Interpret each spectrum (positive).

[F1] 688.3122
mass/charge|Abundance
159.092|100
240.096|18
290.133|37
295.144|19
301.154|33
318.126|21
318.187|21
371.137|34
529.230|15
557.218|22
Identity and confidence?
C35H40F2N9O4+ fits the precursor and fragments; [M+H]+ of C35H39F2N9O4. Structure not assigned. It comes off at 4.4 min.

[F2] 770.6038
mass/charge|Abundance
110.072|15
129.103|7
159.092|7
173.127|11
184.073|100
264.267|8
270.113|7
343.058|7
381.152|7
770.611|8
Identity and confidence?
Level 3: PC O-36:3 | C44H84NO7P | [M+H]+. It comes off at 5.6 min.
Peak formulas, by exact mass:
- 264.267 C18H34N+
- 270.113 C16H16NO3+
- 770.611 C44H85NO7P+ precursor

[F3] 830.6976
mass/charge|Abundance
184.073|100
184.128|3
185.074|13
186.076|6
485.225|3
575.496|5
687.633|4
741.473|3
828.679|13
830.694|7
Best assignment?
Level 3: PC O-40:1 | C48H96NO7P | [M+H]+. It comes off at 7.3 min.

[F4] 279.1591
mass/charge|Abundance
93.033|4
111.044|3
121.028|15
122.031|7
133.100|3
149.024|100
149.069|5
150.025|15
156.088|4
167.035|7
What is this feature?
Ion C16H23O4+, likely [M+H]+ of C16H22O4; structure open. It comes off at 7.4 min.
Structure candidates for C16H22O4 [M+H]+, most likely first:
- Octyl hydrogen phthalate, CCCCCCCCOC(=O)c1ccccc1C(=O)O 7%
- Dibutyl phthalate, CCCCOC(=O)c1ccccc1C(=O)OCCCC 7%
- Butyl isobutyl phthalate, CCCCOC(=O)c1ccccc1C(=O)OCC(C)C 3%
- something else 83%
Peak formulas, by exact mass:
- 93.033 C6H5O+
- 121.028 C7H5O2+
- 149.024 C8H5O3+

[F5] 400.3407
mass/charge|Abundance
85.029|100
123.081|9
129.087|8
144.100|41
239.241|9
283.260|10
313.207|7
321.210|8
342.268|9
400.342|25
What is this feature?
Composition C23H46NO4+; not identified further. Class: Fatty Acyls. It comes off at 7.5 min.
Peak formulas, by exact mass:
- 85.029 C4H5O2+
- 123.081 C8H11O+
- 400.342 C23H46NO4+ precursor

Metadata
Species: Homo sapiens
Acquired on: maXis
Method: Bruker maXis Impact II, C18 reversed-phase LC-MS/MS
Material: sputum
Extract: ethyl acetate and methanol
Clinical group: cystic fibrosis
Title: Longitudinal CF Sputum Samples
Tags: Cystic Fibrosis
